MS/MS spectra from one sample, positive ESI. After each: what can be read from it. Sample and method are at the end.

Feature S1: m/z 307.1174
149.0233 26 C8H5O3+ (C8H14O3 lost)
189.0546 43 C11H9O3+ (C5H10O3 lost)
219.1385 1
221.0816 2
249.0757 100 C13H13O5+ (C3H6O lost)
267.0863 66 C13H15O6+ (C3H4 lost)
289.1237 1
307.1172 27 C16H19O6+ precursor
ID: Best ion formula, uncertain: C16H19O6+. Estimated probability 0.72. It comes off at 15.3 min.

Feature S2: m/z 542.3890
87.0440 5 C4H7O2+
89.0594 100 C4H9O2+
103.0388 4
107.0701 5 C4H11O3+
107.0855 5 C8H11+
111.0797 3
113.0591 3
121.1010 4
123.1162 3
125.0952 3
133.0857 90 C6H13O3+
163.1480 18 C12H19+
177.1118 13 C8H17O4+
181.1587 8 C12H21O+
225.1848 27 C14H25O2+
239.1488 3
283.1742 3
327.2018 6 C14H31O8+
ID: C26H56NO10+; most likely C26H52O10 as [M+NH4]+. No structure assigned. Estimated probability 0.91. It comes off at 14.5 min.

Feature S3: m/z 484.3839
69.0698 8 C5H9+
83.0852 5 C6H11+
87.0439 5 C4H7O2+
89.0593 93 C4H9O2+
97.1010 15 C7H13+
104.1068 22
107.0700 8 C4H11O3+
111.1165 24 C8H15+
132.1012 6
133.0857 100 C6H13O3+
149.0235 6
151.0968 5 C6H15O4+
177.1122 22 C8H17O4+
195.1216 7 C8H19O5+
235.0971 5
239.1475 8
255.0467 6
283.1750 30 C12H27O7+
ID: Ion formula C24H54NO8+; adduct and structure open. Estimated probability 0.97. It comes off at 14.3 min.

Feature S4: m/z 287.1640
83.0489 43 C5H7O+
97.1011 5 C7H13+ (C11H10O3 lost)
137.0960 19 C9H13O+ (C9H10O2 lost)
143.1066 7 C8H15O2+ (C10H8O lost)
149.0596 100 C9H9O2+ (C9H14O lost)
161.0958 5 C11H13O+ (C7H10O2 lost)
165.0906 5 C10H13O2+ (C8H10O lost)
177.0903 11 C11H13O2+ (C7H10O lost)
189.0909 10 C12H13O2+ (C6H10O lost)
203.0701 7 C12H11O3+ (C6H12 lost)
203.1065 26 C13H15O2+ (C5H8O lost)
205.1223 10 C13H17O2+ (C5H6O lost)
227.1431 7 C16H19O+ (C2H4O2 lost)
229.1227 5 C15H17O2+ (C3H6O lost)
231.1011 11 C14H15O3+ (C4H8 lost)
245.1533 18 C16H21O2+ (C2H2O lost)
269.1532 8 C18H21O2+ (H2O lost)
287.1651 42 C18H23O3+ precursor
ID: Ion formula C18H23O3+; adduct and structure open. Estimated probability 1.00. It comes off at 14.9 min.

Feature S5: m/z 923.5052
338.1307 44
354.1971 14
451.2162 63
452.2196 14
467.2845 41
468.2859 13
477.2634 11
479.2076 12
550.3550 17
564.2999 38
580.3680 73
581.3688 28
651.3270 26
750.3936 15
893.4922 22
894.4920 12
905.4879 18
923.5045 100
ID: No confident match or formula. It comes off at 14.5 min.

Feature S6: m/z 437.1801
69.0697 22 C5H9+
99.0075 14 C4H3O3+
146.9818 10
149.0233 100 C8H5O3+
157.0471 12
157.0834 5
167.0336 12 C8H7O4+
185.0807 25 C9H13O4+
217.0854 6 C13H13O3+
221.0547 4
235.0962 20 C13H15O4+
237.0138 13
237.0484 7
253.1070 43 C13H17O5+ (C9H12O4 lost)
321.1413 2
321.1726 4
337.1009 12
337.1376 13
ID: Ion formula C22H29O9+; adduct and structure open. Estimated probability 0.94. It comes off at 15.8 min.
Structure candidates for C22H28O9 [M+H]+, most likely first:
- CC(C)(CO)COC(=O)c1ccc(C(=O)OCC(C)(C)COC(=O)C=CC(=O)O)cc1 (in silico) 0.13
- something else 0.87

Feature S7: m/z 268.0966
184.1123 1 C13H14N+ (C3O3 lost)
212.1070 12 C14H14NO+ (C2O2 lost)
213.1107 2
240.1021 2 C15H14NO2+ (CO lost)
268.0969 100 C16H14NO3+ precursor
ID: Ion formula C16H14NO3+; adduct and structure open. Class: Coumarins and derivatives. Estimated probability 0.99. It comes off at 15.7 min.
Structure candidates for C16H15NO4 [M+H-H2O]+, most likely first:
- Coumarin 343, O=C(O)c1cc2cc3c4c(c2oc1=O)CCCN4CCC3 0.30
- something else 0.70

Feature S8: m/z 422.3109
57.0333 67 C3H5O+
59.0491 13 C3H7O+
75.0442 4
81.0698 13 C6H9+
97.0646 23 C6H9O+
99.0802 35 C6H11O+
100.0642 3
115.0753 100 C6H11O2+
149.0238 6 C8H5O3+
157.1222 71 C9H17O2+
176.1429 3
183.8561 4
284.1339 4
308.9936 4
388.9904 4
407.9997 4
ID: C21H44NO7+; most likely C21H40O7 as [M+NH4]+. No structure assigned. Estimated probability 0.92. It comes off at 15.9 min.

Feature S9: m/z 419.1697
69.0697 22 C5H9+
99.0076 4 C4H3O3+
109.0649 2
117.0182 2
119.0856 2
145.1012 2
149.0233 100 C8H5O3+
155.0858 2
157.1011 2
167.0340 11 C8H7O4+
167.0700 2
185.0451 2
185.0806 5 C9H13O4+
217.0859 8 C13H13O3+
235.0965 28 C13H15O4+ (C9H12O4 lost)
253.1074 3
275.0885 3
407.9993 2
ID: Best ion formula, uncertain: C22H27O8+. Estimated probability 0.66. It comes off at 14.8 min.

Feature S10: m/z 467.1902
69.0696 23 C5H9+
93.0689 8 C7H9+
99.0066 12 C4H3O3+
145.1004 9 C11H13+
149.0233 100 C8H5O3+
149.0953 8 C10H13O+
157.0486 12 C7H9O4+
167.0315 8
184.0732 26 C9H12O4+•
185.0067 8
189.0546 34 C11H9O3+
207.0656 23 C11H11O4+
235.0952 14 C13H15O4+
253.1063 31 C13H17O5+
293.1377 25 C16H21O5+ (C7H10O5 lost)
300.9704 16
391.1396 20
467.1960 10 C23H31O10+ precursor
ID: Ion formula C23H31O10+; adduct and structure open. Estimated probability 0.95. It comes off at 15.0 min.

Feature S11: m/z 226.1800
114.0548 1
130.1591 1
142.1226 7 C8H16NO+ (C5H8O lost)
170.1174 5 C9H16NO2+ (C4H8 lost)
198.1851 100 C12H24NO+ (CO lost)
226.1801 50 C13H24NO2+ precursor
ID: Ion formula C13H24NO2+; adduct and structure open. Class: Fatty Acyls. Estimated probability 1.00. It comes off at 15.7 min.

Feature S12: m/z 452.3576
57.0332 100 C3H5O+
59.0489 34 C3H7O+
75.0435 6 C3H7O2+
81.0696 19 C6H9+
97.0639 12 C6H9O+
99.0800 46 C6H11O+
115.0751 62 C6H11O2+
117.0911 25 C6H13O2+
149.0225 17
157.0484 10 C7H9O4+
157.1222 95 C9H17O2+
158.1250 6
163.0384 6
193.0484 19
207.0652 24
217.0833 9
253.1045 6
279.1212 18
ID: C23H50NO7+; most likely C23H46O7 as [M+NH4]+. No structure assigned. Class: Organooxygen compounds. Estimated probability 0.93. It comes off at 15.2 min.

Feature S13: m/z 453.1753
69.0697 27 C5H9+
85.0281 5 C4H5O2+
113.0231 42 C5H5O3+
131.0338 3
133.0282 7 C8H5O2+
149.0232 52 C8H5O3+
163.0389 100 C9H7O3+
177.0547 2
181.0494 17 C9H9O4+
193.0494 74 C10H9O4+
199.0965 31 C10H15O4+
207.0652 5 C11H11O4+
217.0856 19 C13H13O3+
249.1118 9 C14H17O4+
255.0861 29 C12H15O6+ (C10H14O4 lost)
261.1110 4 C15H17O4+ (C7H12O6 lost)
323.1473 6
391.1386 72 C20H23O8+ (C2H6O2 lost)
ID: C22H29O10+; most likely C22H28O10 as [M+H]+. No structure assigned. Estimated probability 0.96. It comes off at 15.4 min.

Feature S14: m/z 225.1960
61.0394 1
83.0853 2 C6H11+ (*C1CCCCC1)
100.1119 25 C6H14N+ (*NC1CCCCC1)
101.1152 1
143.1178 8 C7H15N2O+ (*NC(=O)NC1CCCCC1)
225.1961 100 C13H25N2O+ precursor
ID: Dicyclohexylurea, O=C(NC1CCCCC1)NC1CCCCC1; C13H24N2O, [M+H]+. No standard was run. Class: Organic carbonic acids and derivatives. Estimated probability 0.98. It comes off at 13.7 min.
Structure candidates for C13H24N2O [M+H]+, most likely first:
- Dicyclohexylurea, O=C(NC1CCCCC1)NC1CCCCC1 0.98
- something else 0.02

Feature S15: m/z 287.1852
69.0697 5 C5H9+
81.0697 9 C6H9+
97.1010 78 C7H13+ (C8H14O5 lost)
99.0802 20 C6H11O+ (C9H16O4 lost)
125.0960 41 C8H13O+ (C7H14O4 lost)
143.1066 100 C8H15O2+ (C7H12O3 lost)
144.0444 6
171.1005 3
177.0668 3
199.1113 3
213.1271 3
227.1057 3
227.1427 4
241.1575 3
241.1786 5 C14H25O3+ (CH2O2 lost)
269.1532 4
269.1734 7 C15H25O4+ (H2O lost)
287.1845 39 C15H27O5+ precursor
ID: Ion formula C15H27O5+; adduct and structure open. Estimated probability 1.00. It comes off at 14.0 min.

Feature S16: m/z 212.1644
57.0697 2
72.0442 1
100.0391 22 C4H6NO2+ (C8H16 lost)
128.1064 1
130.0499 1
156.1019 51 C8H14NO2+ (C4H8 lost)
168.0569 1
184.1696 5 C11H22NO+ (CO lost)
187.0543 1
192.0572 2
197.0963 1
200.0618 1
212.1645 100 C12H22NO2+ precursor
ID: Ion formula C12H22NO2+; adduct and structure open. Estimated probability 1.00. It comes off at 14.8 min.

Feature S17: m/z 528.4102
69.0696 8 C5H9+
83.0853 7 C6H11+
87.0437 4
89.0594 100 C4H9O2+
97.1009 11 C7H13+
107.0700 6 C4H11O3+
111.1166 18 C8H15+
117.0543 4 C5H9O3+
131.0698 4
133.0858 99 C6H13O3+
149.0233 9 C8H5O3+
177.1123 16 C8H17O4+
193.0491 7
239.1492 4 C10H23O6+
283.1751 4
327.2014 11 C14H31O8+
341.0643 4
385.0919 10
ID: C26H58NO9+; most likely C26H54O9 as [M+NH4]+. No structure assigned. Estimated probability 0.98. It comes off at 14.4 min.
Structure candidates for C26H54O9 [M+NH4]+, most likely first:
- CCCCCCCCCCC(O)COCCOCCOCCOCCOCCOCCOCCO 0.15
- OCCCCCCCCCCCCOCCOCCOCCOCCOCCOCCOCCO (in silico) 0.05
- CCCCCCCCCCCC(O)OCCOCCOCCOCCOCCOCCOCCO (in silico) 0.03
- something else 0.77

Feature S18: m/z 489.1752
69.0697 8 C5H9+
133.0283 2
149.0233 100 C8H5O3+
167.0335 3
193.0495 31 C10H9O4+
199.0756 4
217.0859 19 C13H13O3+
235.0964 21 C13H15O4+
255.0865 9 C12H15O6+
261.1117 5 C15H17O4+
279.1223 2
323.1491 5 C17H23O6+ (C8H6O4 lost)
341.0656 18 C18H13O7+ (C7H16O3 lost)
359.0765 5 C18H15O8+ (C7H14O2 lost)
383.1135 4
385.0925 5 C20H17O8+ (C5H12O2 lost)
401.1232 3
427.1391 11 C23H23O8+ (C2H6O2 lost)
ID: Ion formula C25H29O10+; adduct and structure open. Estimated probability 0.93. It comes off at 14.9 min.

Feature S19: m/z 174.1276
118.0650 2 C8H8N+ (C4H8 lost)
132.0806 10 C9H10N+ (C3H6 lost)
144.0804 1 C10H10N+ (C2H6 lost)
145.0885 2 C10H11N+•
146.0960 1
158.0963 1 C11H12N+ (CH4 lost)
159.1040 3 C11H13N+•
174.1275 100 C12H16N+ precursor
ID: Neutral formula C12H15N ([M+H]+); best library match 2,2,4-Trimethyl-1,2-dihydroquinoline, SMILES CC1=CC(C)(C)Nc2ccccc21. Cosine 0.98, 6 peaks. It comes off at 13.8 min.

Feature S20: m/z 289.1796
121.1010 13 C9H13+ (C9H12O3 lost)
147.0804 7 C10H11O+ (C8H14O2 lost)
149.0597 100 C9H9O2+ (C9H16O lost)
149.0959 17 C10H13O+ (C8H12O2 lost)
151.0754 10 C9H11O2+ (C9H14O lost)
157.1012 8 C12H13+ (C6H12O3 lost)
173.0958 7 C12H13O+ (C6H12O2 lost)
177.0910 16 C11H13O2+ (C7H12O lost)
185.0807 10
187.1116 7 C13H15O+ (C5H10O2 lost)
189.1273 14 C13H17O+ (C5H8O2 lost)
191.1066 37 C12H15O2+ (C6H10O lost)
192.1144 14 C12H16O2+•
213.1273 8 C15H17O+ (C3H8O2 lost)
229.1225 6 C15H17O2+ (C3H8O lost)
229.1586 16 C16H21O+ (C2H4O2 lost)
271.1693 81 C18H23O2+ (H2O lost)
289.1800 51 C18H25O3+ precursor
ID: Ion formula C18H25O3+; adduct and structure open. Estimated probability 1.00. It comes off at 14.6 min.

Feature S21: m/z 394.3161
57.0333 100 C3H5O+
59.0489 35 C3H7O+
69.0693 7 C5H9+
81.0697 20 C6H9+
95.0849 6 C7H11+
97.0641 12 C6H9O+
99.0802 45 C6H11O+
107.0848 6 C8H11+
115.0752 61 C6H11O2+
117.0909 17 C6H13O2+
119.0842 7
123.0792 9
145.1003 6 C11H13+
147.0795 8 C10H11O+
157.1223 89 C9H17O2+
159.1156 6 C12H15+
193.0480 6
384.0010 6
ID: C20H44NO6+; most likely C20H40O6 as [M+NH4]+. No structure assigned. Class: Organooxygen compounds. Estimated probability 0.95. It comes off at 13.6 min.
Structure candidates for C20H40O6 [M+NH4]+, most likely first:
- C=CCOCC(C)OCC(C)OCC(C)OCC(C)OCC(C)OCC (in silico) 0.08
- C=CCOC(C)COC(C)COC(C)COC(C)COC(C)COCC (in silico) 0.04
- something else 0.88

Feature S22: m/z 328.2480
69.0698 2
81.0697 3
93.0696 2
95.0854 5
98.0598 3
98.0962 3
99.0803 5
107.0854 2 C8H11+
112.1122 2 C7H14N+
123.0803 6 C8H11O+
135.1169 6 C10H15+ (C8H19NO4 lost)
140.1070 40 C8H14NO+ (C10H20O3 lost)
141.0909 6
153.1275 2
158.1176 100 C8H16NO2+ (C10H18O2 lost)
176.1282 75 C8H18NO3+ (C10H16O lost)
310.2379 12 C18H32NO3+ (H2O lost)
328.2494 5 C18H34NO4+ precursor
ID: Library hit: O=C1CC(O)C(CC(C)C)NC(=O)CCCCCCCC(C)O1; C18H33NO4; [M+H]+. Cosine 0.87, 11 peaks. It comes off at 14.6 min.

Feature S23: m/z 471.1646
69.0697 5 C5H9+
149.0233 100 C8H5O3+
167.0338 1
189.0544 2
193.0495 23 C10H9O4+
199.0752 5 C13H11O2+
207.0648 1
217.0858 26 C13H13O3+
255.0846 1
261.1122 8 C15H17O4+
341.0657 30 C18H13O7+ (C7H14O2 lost)
359.0756 5 C18H15O8+ (C7H12O lost)
385.0916 6 C20H17O8+ (C5H10O lost)
471.1581 2
ID: Best ion formula, uncertain: C25H27O9+. Another ion of the same compound would help confirm this. Estimated probability 0.83. It comes off at 14.6 min.

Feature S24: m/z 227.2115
61.0395 3
83.0853 4 C6H11+ (C7H16N2O lost)
85.1010 4 C6H13+ (C7H14N2O lost)
100.1118 48 C6H14N+ (C7H13NO lost)
102.1274 15 C6H16N+ (C7H11NO lost)
143.1177 9 C7H15N2O+ (C6H12 lost)
145.1336 7 C7H17N2O+ (C6H10 lost)
157.1012 1
171.1168 2
185.0963 2
185.1320 1
199.0737 1
199.1112 2
199.1465 1
209.0947 1
209.1312 1
209.1648 9
227.2115 100 C13H27N2O+ precursor
ID: C13H27N2O+; most likely C13H26N2O as [M+H]+. No structure assigned. Estimated probability 0.97. It comes off at 14.9 min.
Structure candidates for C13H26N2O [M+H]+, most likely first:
- 1-cyclohexyl-3-(3-methylpentan-2-yl)urea, CCC(C)C(C)NC(=O)NC1CCCCC1 0.09
- 1-cyclohexyl-3-(3,3-dimethylbutan-2-yl)urea, CC(NC(=O)NC1CCCCC1)C(C)(C)C 0.06
- something else 0.85

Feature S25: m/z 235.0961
69.0697 13 C5H9+ (C8H6O4 lost)
105.0327 2
133.1013 2
147.0801 2
147.1171 2
149.0233 100 C8H5O3+ (C5H10O lost)
161.0964 3
161.1322 2
167.0338 5 C8H7O4+ (C5H8 lost)
175.0750 2
175.1117 5
175.1479 3
189.1276 2
203.1060 2
207.1155 2
207.1365 6
217.1207 2
220.1249 2
ID: Ion formula C13H15O4+; adduct and structure open. Estimated probability 0.99. It comes off at 14.8 min.

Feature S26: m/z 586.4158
83.0848 3
87.0440 6 C4H7O2+
89.0595 100 C4H9O2+
97.1003 3
103.0382 3
107.0698 8 C4H11O3+
107.0854 5 C8H11+
111.0795 3
113.0590 3
121.1003 4
123.1161 3
131.0690 3
133.0859 82 C6H13O3+
149.0223 3
163.1480 16 C12H19+
177.1120 12 C8H17O4+
181.1587 6 C12H21O+
225.1846 19 C14H25O2+
ID: C28H60NO11+; most likely C28H56O11 as [M+NH4]+. No structure assigned. Estimated probability 0.96. It comes off at 14.6 min.

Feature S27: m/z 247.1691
81.0696 32 C6H9+ (C10H14O2 lost)
105.0697 31 C8H9+ (C8H14O2 lost)
131.0854 45 C10H11+ (C6H12O2 lost)
143.0856 23 C11H11+ (C5H12O2 lost)
145.1010 29 C11H13+ (C5H10O2 lost)
155.0853 58
157.1011 62 C12H13+ (C4H10O2 lost)
159.1168 71 C12H15+ (C4H8O2 lost)
169.1012 35 C13H13+ (C3H10O2 lost)
173.0960 27 C12H13O+ (C4H10O lost)
183.1164 31 C14H15+ (C2H8O2 lost)
187.1115 46 C13H15O+ (C3H8O lost)
199.1478 49 C15H19+ (CH4O2 lost)
201.1271 23 C14H17O+ (C2H6O lost)
201.1632 25 C15H21+ (CH2O2 lost)
211.1479 100 C16H19+ (2 H2O lost)
229.1586 44 C16H21O+ (H2O lost)
247.1697 78 C16H23O2+ precursor
ID: Ion formula C16H23O2+; adduct and structure open. Estimated probability 0.99. It comes off at 13.6 min.

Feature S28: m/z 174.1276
118.0649 3 C8H8N+ (C4H8 lost)
132.0806 10 C9H10N+ (C3H6 lost)
144.0808 1 C10H10N+ (C2H6 lost)
145.0885 2 C10H11N+•
146.0962 1
158.0960 1 C11H12N+ (CH4 lost)
159.1041 3 C11H13N+•
174.1275 100 C12H16N+ precursor
ID: Putatively 2,2,4-Trimethyl-1,2-dihydroquinoline (C12H15N, [M+H]+): C1(C)(C)C=C(C)c2ccccc2N1. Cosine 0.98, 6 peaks. It comes off at 14.3 min.

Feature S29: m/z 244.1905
100.0390 4
115.0388 8 C5H7O3+ (C8H19N lost)
130.1589 12 C8H20N+ (C5H6O3 lost)
156.1018 17 C8H14NO2+ (C5H12O lost)
184.1691 1
212.1644 100 C12H22NO2+ (CH4O lost)
ID: C13H26NO3+; most likely C13H25NO3 as [M+H]+. No structure assigned. Class: Fatty Acyls. Estimated probability 0.99. It comes off at 14.8 min.
Structure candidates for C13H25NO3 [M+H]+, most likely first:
- methyl 4-[bis(2-methylpropyl)amino]-4-oxobutanoate, COC(=O)CCC(=O)N(CC(C)C)CC(C)C 0.24
- CCCCN(CCCC)C(=O)CCC(=O)OC (in silico) 0.15
- something else 0.61

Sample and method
Source given for the study: environmental samples
Acquired on: Q Exactive
Preparation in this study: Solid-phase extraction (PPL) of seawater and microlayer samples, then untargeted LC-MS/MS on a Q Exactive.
Sample: setting: seaspray mesocosm; material: dissolved organic matter; extract: solid-phase extraction (PPL)
Data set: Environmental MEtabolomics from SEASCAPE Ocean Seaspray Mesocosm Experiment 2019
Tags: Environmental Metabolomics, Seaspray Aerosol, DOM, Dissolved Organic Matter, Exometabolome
